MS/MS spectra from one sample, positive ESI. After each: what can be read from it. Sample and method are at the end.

{"title": 1, "precMz": 83.0606, "charge": "1+", "peak_list": {"55.055": 13.0, "56.050": [72.8, "C3H6N+"], "57.053": 3.6, "69.045": [100.0, "C3H5N2+"], "83.061": [41.7, "precursor"]}}
Interpretation: Likely formula C4H6N2 ([M+H]+, ion C4H7N2+). Estimated probability 0.92. Retention 0.0 min.

{"title": 2, "precMz": 194.1180, "charge": "1+", "peak_list": {"58.066": [20.2, "C3H8N+"], "83.930": 2.2, "107.050": [4.8, "C7H7O+"], "109.959": 5.1, "125.966": 2.7, "126.974": 3.7, "131.953": 4.4, "135.044": [63.5, "C8H7O2+"], "136.048": 6.7, "149.962": 6.8, "170.976": 3.6, "172.953": 6.4, "172.980": 5.2, "188.925": 7.4, "190.965": 2.8, "194.118": [100.0, "precursor"]}}
Interpretation: Likely formula C11H15NO2 ([M+H]+, ion C11H16NO2+). Estimated probability 0.91. Retention 0.3 min.

{"title": 3, "precMz": 162.1126, "charge": "1+", "peak_list": {"60.081": [19.8, "C3H10N+"], "84.045": [3.3, "C4H6NO+"], "85.029": [5.9, "C4H5O2+"], "98.060": [2.7, "C5H8NO+"], "102.091": [7.1, "C5H12NO+"], "103.039": [28.0, "C4H7O3+"], "104.042": 1.4, "116.071": [3.5, "C5H10NO2+"], "120.966": 5.9, "130.050": 1.0, "144.066": 1.1, "162.113": [100.0, "precursor"]}}
Interpretation: Ion formula C7H16NO3+; adduct and structure open. Estimated probability 1.00. Retention 0.3 min.

{"title": 4, "precMz": 184.0736, "charge": "1+", "peak_list": {"60.081": [9.8, "C3H10N+ protonated trimethylamine"], "71.073": 1.5, "86.097": [50.8, "C5H12N+"], "87.100": 3.4, "98.984": [1.9, "H4O4P+"], "124.938": 3.7, "125.000": [35.7, "C2H6O4P+"], "184.074": [100.0, "precursor"]}}
Interpretation: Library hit: Phosphocholine; C5H15NO4P; [M]+; C[N+](C)(C)CCOP(=O)(O)O. Retention 0.4 min.

{"title": 5, "precMz": 288.0737, "charge": "1+", "peak_list": {"85.029": 10.4, "86.097": 4.7, "97.029": [16.1, "C5H5O2+"], "108.013": [4.9, "C2H6NO2S+"], "120.966": 10.0, "126.022": [100.0, "C2H8NO3S+"], "127.040": [4.8, "C6H7O3+"], "128.019": 4.2, "136.064": 5.7, "138.022": [78.5, "C3H8NO3S+"], "162.977": 14.4, "168.033": [31.1, "C4H10NO4S+"], "190.973": 8.3, "204.033": [13.4, "C7H10NO4S+"], "208.983": 9.5, "234.046": 5.7, "252.054": [26.3, "C8H14NO6S+"], "270.064": [20.4, "C8H16NO7S+"]}}
Interpretation: Level 3: related to the [M+H]+ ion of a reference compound, O=S(=O)(O)CCNCC(O)C(O)C(O)CO, with +CO (+27.9949 Da). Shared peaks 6, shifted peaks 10. So [M+H]+ of C8H17NO8S. The scaffold is a hypothesis. Retention 0.6 min.

{"title": 6, "precMz": 162.1126, "charge": "1+", "peak_list": {"56.050": [1.0, "C3H6N+"], "60.081": [18.1, "C3H10N+"], "84.045": [5.3, "C4H6NO+"], "84.961": 1.1, "85.029": [5.6, "C4H5O2+"], "98.060": [6.4, "C5H8NO+"], "102.091": [6.1, "C5H12NO+"], "103.039": [23.3, "C4H7O3+"], "104.042": 1.4, "116.071": [6.5, "C5H10NO2+"], "116.967": 2.9, "120.966": 3.2, "128.071": [2.1, "C6H10NO2+"], "130.050": 1.7, "139.982": 7.7, "140.032": 0.8, "144.066": 2.4, "162.112": [100.0, "precursor"]}}
Interpretation: Ion formula C7H16NO3+; adduct and structure open. Estimated probability 1.00. Retention 0.7 min.

{"title": 7, "precMz": 166.0864, "charge": "1+", "peak_list": {"84.960": 14.1, "102.970": 4.2, "120.081": [100.0, "C8H10N+"], "121.084": 10.1, "131.049": 3.3, "144.998": 4.1, "166.086": [3.4, "precursor"]}}
Interpretation: Ion formula C9H12NO2+; adduct and structure open. Estimated probability 1.00. Retention 0.7 min.

{"title": 8, "precMz": 232.1541, "charge": "1+", "peak_list": {"60.081": [11.0, "C3H10N+"], "85.028": [100.0, "C4H5O2+"], "86.032": 5.0, "173.081": [18.7, "C8H13O4+"], "232.154": [41.8, "precursor"]}}
Interpretation: C11H21NO4, seen as [M+H]+: CAR 4:0. Branching and the place of the chain on the backbone are not determined. Retention 0.8 min.

{"title": 9, "precMz": 184.0735, "charge": "1+", "peak_list": {"60.081": [10.1, "C3H10N+ protonated trimethylamine"], "72.937": 2.4, "84.960": 2.0, "86.096": [49.9, "C5H12N+"], "87.101": 3.0, "113.964": 13.7, "114.958": 2.4, "114.966": 1.8, "115.964": 2.0, "116.972": 2.9, "117.980": 6.4, "125.000": [32.4, "C2H6O4P+"], "131.974": 8.2, "132.978": 1.7, "141.959": 2.0, "159.969": 2.5, "161.972": 1.6, "184.074": [100.0, "precursor"]}}
Interpretation: Putatively Phosphocholine (C5H14NO4P, [M+H]+): [N+](C)(C)(C)CCOP(=O)([O-])O. Retention 0.8 min.

{"title": 10, "precMz": 123.0554, "charge": "1+", "peak_list": {"55.935": 0.8, "56.965": 2.3, "67.055": [0.9, "C5H7+"], "79.018": [2.2, "C5H3O+"], "79.055": 0.6, "80.050": [9.5, "C5H6N+"], "83.060": 5.6, "88.023": 2.7, "95.060": [16.8, "C5H7N2+"], "96.044": [3.1, "C5H6NO+"], "97.008": 0.8, "100.025": 1.0, "106.030": [1.0, "C6H4NO+"], "123.055": [100.0, "precursor"]}}
Interpretation: Likely formula C6H6N2O ([M+H]+, ion C6H7N2O+). Estimated probability 0.95. Retention 0.8 min.
Ranked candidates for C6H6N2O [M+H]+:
6,7-dihydro-[1,2]oxazolo[4,3-c]pyridine, C1=NCCc2nocc21: 0.04
1,3-dihydropyrrolo[1,2-b]pyrazol-2-one, O=C1Cc2cccn2N1: 0.04
Nicotinamide, NC(=O)c1cccnc1: 0.04
Isonicotinamide, NC(=O)c1ccncc1: 0.03
none of these: 0.85

{"title": 11, "precMz": 205.0974, "charge": "1+", "peak_list": {"118.065": [6.7, "C8H8N+"], "132.081": [4.4, "C9H10N+"], "144.081": [11.5, "C10H10N+"], "146.060": [68.6, "C9H8NO+"], "147.064": 8.6, "159.092": [7.0, "C10H11N2+"], "170.060": [3.3, "C11H8NO+"], "188.071": [100.0, "C11H10NO2+"], "189.074": 15.8}}
Interpretation: Tryptophan, C11H12N2O2, [M+H]+, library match (level 2). SMILES c1[nH]c2ccccc2c1CC(N)C(=O)O Could also be O=C(O)CNCc1c[nH]c2ccccc12. Retention 1.1 min.

{"title": 12, "precMz": 178.1228, "charge": "1+", "peak_list": {"58.066": [22.1, "C3H8N+"], "59.074": 2.0, "88.022": 4.5, "91.054": [12.2, "C7H7+"], "119.049": [51.8, "C8H7O+"], "120.054": 4.7, "120.082": [3.1, "C8H10N+"], "154.942": 4.5, "155.975": 7.5, "172.953": 22.2, "174.985": 13.7, "178.123": [100.0, "precursor"]}}
Interpretation: Ion formula C11H16NO+; adduct and structure open. Likely class: Benzene and substituted derivatives. Estimated probability 0.99. Retention 1.4 min.
Ranked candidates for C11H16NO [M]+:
(2-formylphenyl)methyl-trimethylazanium, C[N+](C)(C)Cc1ccccc1C=O: 0.28
(3-formylphenyl)methyl-trimethylazanium, C[N+](C)(C)Cc1cccc(C=O)c1: 0.22
trimethyl(phenacyl)azanium, C[N+](C)(C)CC(=O)c1ccccc1: 0.10
none of these: 0.40

{"title": 13, "precMz": 194.1179, "charge": "1+", "peak_list": {"58.066": [19.0, "C3H8N+"], "107.049": [3.6, "C7H7O+"], "135.044": [55.1, "C8H7O2+"], "136.048": 6.1, "149.963": 1.8, "154.943": 1.9, "170.975": 2.4, "172.953": 9.7, "188.925": 5.4, "190.964": 5.3, "194.118": [100.0, "precursor"]}}
Interpretation: Ion formula C11H16NO2+; adduct and structure open. Estimated probability 0.99. Retention 1.4 min.
Ranked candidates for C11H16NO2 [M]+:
(4-carboxyphenyl)methyl-trimethylazanium, C[N+](C)(C)Cc1ccc(C(=O)O)cc1: 0.15
C[N+](C)(C)CC(=O)c1ccc(O)cc1 (in silico): 0.07
none of these: 0.78

{"title": 14, "precMz": 178.1229, "charge": "1+", "peak_list": {"58.066": [20.1, "C3H8N+"], "88.022": 3.9, "91.054": [13.8, "C7H7+"], "105.033": [6.8, "C7H5O+"], "119.049": [53.2, "C8H7O+"], "120.054": 4.9, "154.944": 3.2, "155.975": 5.3, "172.952": 17.3, "174.985": 12.3, "178.123": [100.0, "precursor"]}}
Interpretation: Ion formula C11H16NO+; adduct and structure open. Estimated probability 0.99. Retention 1.7 min.
Ranked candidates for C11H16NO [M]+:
(2-formylphenyl)methyl-trimethylazanium, C[N+](C)(C)Cc1ccccc1C=O: 0.28
(3-formylphenyl)methyl-trimethylazanium, C[N+](C)(C)Cc1cccc(C=O)c1: 0.22
trimethyl(phenacyl)azanium, C[N+](C)(C)CC(=O)c1ccccc1: 0.10
none of these: 0.40

{"title": 15, "precMz": 178.1229, "charge": "1+", "peak_list": {"58.066": [19.7, "C3H8N+"], "59.074": 1.6, "88.022": 6.6, "91.054": [11.7, "C7H7+"], "94.065": [4.0, "C6H8N+"], "119.049": [48.1, "C8H7O+"], "120.053": 5.1, "154.944": 3.0, "155.975": 5.3, "172.953": 13.7, "174.987": 10.6, "178.123": [100.0, "precursor"]}}
Interpretation: Ion formula C11H16NO+; adduct and structure open. Estimated probability 0.99. Retention 1.9 min.
Ranked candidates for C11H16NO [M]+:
(2-formylphenyl)methyl-trimethylazanium, C[N+](C)(C)Cc1ccccc1C=O: 0.28
(3-formylphenyl)methyl-trimethylazanium, C[N+](C)(C)Cc1cccc(C=O)c1: 0.22
trimethyl(phenacyl)azanium, C[N+](C)(C)CC(=O)c1ccccc1: 0.10
none of these: 0.40

{"title": 16, "precMz": 178.1228, "charge": "1+", "peak_list": {"58.066": [18.7, "C3H8N+"], "88.022": 4.7, "91.055": [12.7, "C7H7+"], "119.049": [47.0, "C8H7O+"], "120.054": 6.0, "121.067": 2.3, "154.944": 3.6, "155.975": 6.0, "172.953": 14.9, "174.985": 12.0, "178.123": [100.0, "precursor"]}}
Interpretation: Ion formula C11H16NO+; adduct and structure open. Estimated probability 0.99. Retention 2.1 min.
Ranked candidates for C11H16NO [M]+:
(2-formylphenyl)methyl-trimethylazanium, C[N+](C)(C)Cc1ccccc1C=O: 0.28
(3-formylphenyl)methyl-trimethylazanium, C[N+](C)(C)Cc1cccc(C=O)c1: 0.22
trimethyl(phenacyl)azanium, C[N+](C)(C)CC(=O)c1ccccc1: 0.10
none of these: 0.40

{"title": 17, "precMz": 194.1180, "charge": "1+", "peak_list": {"58.066": [15.8, "C3H8N+"], "93.070": 1.8, "107.050": [2.7, "C7H7O+"], "135.044": [53.8, "C8H7O2+"], "136.048": 5.8, "142.979": 1.8, "150.129": 2.6, "170.975": 2.8, "172.953": 5.8, "188.926": 4.2, "190.965": 2.3, "194.118": [100.0, "precursor"]}}
Interpretation: Ion formula C11H16NO2+; adduct and structure open. Estimated probability 0.99. Retention 2.1 min.
Ranked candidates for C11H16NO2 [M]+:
(4-carboxyphenyl)methyl-trimethylazanium, C[N+](C)(C)Cc1ccc(C(=O)O)cc1: 0.15
C[N+](C)(C)CC(=O)c1ccc(O)cc1 (in silico): 0.07
none of these: 0.78

{"title": 18, "precMz": 178.1225, "charge": "1+", "peak_list": {"58.066": [21.1, "C3H8N+"], "88.022": 5.7, "91.054": [13.0, "C7H7+"], "119.049": [51.9, "C8H7O+"], "120.054": 4.7, "155.975": 6.2, "172.953": 13.3, "174.985": 11.5, "178.123": [100.0, "precursor"]}}
Interpretation: Ion formula C11H16NO+; adduct and structure open. Estimated probability 0.99. Retention 2.2 min.
Ranked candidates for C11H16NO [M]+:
(2-formylphenyl)methyl-trimethylazanium, C[N+](C)(C)Cc1ccccc1C=O: 0.28
(3-formylphenyl)methyl-trimethylazanium, C[N+](C)(C)Cc1cccc(C=O)c1: 0.22
trimethyl(phenacyl)azanium, C[N+](C)(C)CC(=O)c1ccccc1: 0.10
none of these: 0.40

{"title": 19, "precMz": 194.1181, "charge": "1+", "peak_list": {"58.066": [17.2, "C3H8N+"], "93.071": [2.9, "C7H9+"], "107.051": [3.3, "C7H7O+"], "135.044": [60.2, "C8H7O2+"], "136.050": 6.5, "172.955": 2.4, "188.928": 3.6, "194.118": [100.0, "precursor"]}}
Interpretation: Ion formula C11H16NO2+; adduct and structure open. Estimated probability 0.99. Retention 2.6 min.
Ranked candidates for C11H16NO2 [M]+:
(4-carboxyphenyl)methyl-trimethylazanium, C[N+](C)(C)Cc1ccc(C(=O)O)cc1: 0.15
C[N+](C)(C)CC(=O)c1ccc(O)cc1 (in silico): 0.07
none of these: 0.78

{"title": 20, "precMz": 240.0865, "charge": "1+", "peak_list": {"148.041": 3.5, "162.055": [11.4, "C9H8NO2+"], "166.050": [19.8, "C8H8NO3+"], "180.066": [100.0, "C9H10NO3+"], "181.069": 14.7, "194.082": [6.4, "C10H12NO3+"], "222.079": 4.3}}
Interpretation: Ion formula C11H14NO5+; adduct and structure open. Estimated probability 1.00. Retention 2.7 min.

{"title": 21, "precMz": 178.1228, "charge": "1+", "peak_list": {"58.066": [22.5, "C3H8N+"], "59.050": 1.8, "88.022": 5.2, "91.054": [16.8, "C7H7+"], "119.049": [58.6, "C8H7O+"], "120.054": 5.3, "155.975": 8.0, "172.953": 10.7, "174.985": 5.8, "178.123": [100.0, "precursor"]}}
Interpretation: Ion formula C11H16NO+; adduct and structure open. Estimated probability 1.00. Retention 2.8 min.
Ranked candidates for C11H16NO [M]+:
(3-formylphenyl)methyl-trimethylazanium, C[N+](C)(C)Cc1cccc(C=O)c1: 0.34
(2-formylphenyl)methyl-trimethylazanium, C[N+](C)(C)Cc1ccccc1C=O: 0.27
trimethyl(phenacyl)azanium, C[N+](C)(C)CC(=O)c1ccccc1: 0.16
(4-formylphenyl)methyl-trimethylazanium, C[N+](C)(C)Cc1ccc(C=O)cc1: 0.04
none of these: 0.19

{"title": 22, "precMz": 178.1228, "charge": "1+", "peak_list": {"58.066": [21.1, "C3H8N+"], "59.050": [3.3, "C3H7O+"], "88.022": 6.7, "91.054": [13.5, "C7H7+"], "119.049": [54.2, "C8H7O+"], "120.053": 5.4, "155.975": 5.6, "172.952": 10.6, "174.985": 7.2, "178.123": [100.0, "precursor"]}}
Interpretation: Ion formula C11H16NO+; adduct and structure open. Estimated probability 1.00. Retention 2.9 min.
Ranked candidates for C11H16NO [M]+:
(3-formylphenyl)methyl-trimethylazanium, C[N+](C)(C)Cc1cccc(C=O)c1: 0.34
(2-formylphenyl)methyl-trimethylazanium, C[N+](C)(C)Cc1ccccc1C=O: 0.27
trimethyl(phenacyl)azanium, C[N+](C)(C)CC(=O)c1ccccc1: 0.16
(4-formylphenyl)methyl-trimethylazanium, C[N+](C)(C)Cc1ccc(C=O)cc1: 0.04
none of these: 0.19

{"title": 23, "precMz": 194.1178, "charge": "1+", "peak_list": {"58.066": [19.0, "C3H8N+"], "113.964": 5.0, "135.044": [57.5, "C8H7O2+"], "135.081": 1.8, "136.048": 6.8, "172.953": 5.0, "188.927": 2.5, "194.118": [100.0, "precursor"]}}
Interpretation: Ion formula C11H16NO2+; adduct and structure open. Estimated probability 0.99. Retention 3.0 min.
Ranked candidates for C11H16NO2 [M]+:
(4-carboxyphenyl)methyl-trimethylazanium, C[N+](C)(C)Cc1ccc(C(=O)O)cc1: 0.15
C[N+](C)(C)CC(=O)c1ccc(O)cc1 (in silico): 0.07
none of these: 0.78

{"title": 24, "precMz": 333.1442, "charge": "1+", "peak_list": {"115.077": [7.8, "C6H11O2+"], "227.085": 3.2, "227.121": 9.8, "241.100": 9.3, "243.161": 6.2, "255.088": 4.6, "255.112": [100.0, "C15H15N2O2+"], "256.117": 16.2, "283.112": 15.7, "301.117": [46.9, "C16H17N2O4+"], "302.122": 14.0}}
Interpretation: Likely formula C17H20N2O5 ([M+H]+, ion C17H21N2O5+). Estimated probability 0.98. Retention 3.0 min.

{"title": 25, "precMz": 178.1227, "charge": "1+", "peak_list": {"58.066": [22.2, "C3H8N+"], "88.022": 5.0, "91.054": [15.7, "C7H7+"], "119.049": [55.7, "C8H7O+"], "120.054": 5.8, "121.066": [2.6, "C8H9O+"], "155.975": 7.2, "172.952": 8.5, "174.988": 4.2, "178.123": [100.0, "precursor"]}}
Interpretation: Ion formula C11H16NO+; adduct and structure open. Estimated probability 1.00. Retention 3.3 min.
Ranked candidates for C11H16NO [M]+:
(3-formylphenyl)methyl-trimethylazanium, C[N+](C)(C)Cc1cccc(C=O)c1: 0.34
(2-formylphenyl)methyl-trimethylazanium, C[N+](C)(C)Cc1ccccc1C=O: 0.27
trimethyl(phenacyl)azanium, C[N+](C)(C)CC(=O)c1ccccc1: 0.16
(4-formylphenyl)methyl-trimethylazanium, C[N+](C)(C)Cc1ccc(C=O)cc1: 0.04
none of these: 0.19

{"title": 26, "precMz": 194.1177, "charge": "1+", "peak_list": {"58.066": [18.3, "C3H8N+"], "107.050": [3.0, "C7H7O+"], "113.964": 5.7, "125.966": 2.8, "131.976": 3.7, "135.044": [58.6, "C8H7O2+"], "136.049": 6.1, "149.964": 4.3, "172.954": 3.3, "172.980": 2.9, "194.118": [100.0, "precursor"]}}
Interpretation: Ion formula C11H16NO2+; adduct and structure open. Estimated probability 0.99. Retention 3.3 min.
Ranked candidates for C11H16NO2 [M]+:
(4-carboxyphenyl)methyl-trimethylazanium, C[N+](C)(C)Cc1ccc(C(=O)O)cc1: 0.15
C[N+](C)(C)CC(=O)c1ccc(O)cc1 (in silico): 0.07
none of these: 0.78

{"title": 27, "precMz": 178.1228, "charge": "1+", "peak_list": {"58.066": [23.1, "C3H8N+"], "88.022": 7.2, "91.054": [14.6, "C7H7+"], "119.049": [52.1, "C8H7O+"], "120.045": [50.5, "C7H6NO+"], "120.053": 8.1, "137.098": 1.6, "155.975": 8.2, "172.953": 8.0, "174.987": 1.7, "178.123": [100.0, "precursor"]}}
Interpretation: Likely formula C11H15NO ([M+H]+, ion C11H16NO+). Estimated probability 0.93. Retention 3.5 min.

{"title": 28, "precMz": 178.1227, "charge": "1+", "peak_list": {"58.066": [23.2, "C3H8N+"], "88.022": 8.7, "91.054": [13.8, "C7H7+"], "119.049": [57.7, "C8H7O+"], "120.053": 6.1, "155.975": 6.9, "172.953": 7.4, "178.123": [100.0, "precursor"]}}
Interpretation: Ion formula C11H16NO+; adduct and structure open. Estimated probability 1.00. Retention 3.6 min.
Ranked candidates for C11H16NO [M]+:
(3-formylphenyl)methyl-trimethylazanium, C[N+](C)(C)Cc1cccc(C=O)c1: 0.34
(2-formylphenyl)methyl-trimethylazanium, C[N+](C)(C)Cc1ccccc1C=O: 0.27
trimethyl(phenacyl)azanium, C[N+](C)(C)CC(=O)c1ccccc1: 0.16
(4-formylphenyl)methyl-trimethylazanium, C[N+](C)(C)Cc1ccc(C=O)cc1: 0.04
none of these: 0.19

{"title": 29, "precMz": 194.1178, "charge": "1+", "peak_list": {"58.066": [20.3, "C3H8N+"], "107.050": 2.1, "107.087": [3.7, "C8H11+"], "113.964": 6.5, "131.976": 4.7, "135.044": [61.4, "C8H7O2+"], "135.118": 2.0, "136.049": 5.6, "149.964": 4.7, "172.954": 3.2, "194.118": [100.0, "precursor"]}}
Interpretation: Ion formula C11H16NO2+; adduct and structure open. Estimated probability 1.00. Retention 3.7 min.
Ranked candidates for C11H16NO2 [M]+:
(4-carboxyphenyl)methyl-trimethylazanium, C[N+](C)(C)Cc1ccc(C(=O)O)cc1: 0.30
none of these: 0.70

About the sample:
Organism or sample type: Mus musculus
MS platform: Q-Exactive
Preparation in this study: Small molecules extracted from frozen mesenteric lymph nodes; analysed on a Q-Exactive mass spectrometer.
Sample: material: mesenteric lymph node; time: 6 weeks; medium: high-fat diet; genotype: LDLR knockout; latitude and longitude as deposited: 32.84 N, 117.26 W; treatment: room air control
Title: Mouse Mesenteric Lymph Node Metabolites
MassIVE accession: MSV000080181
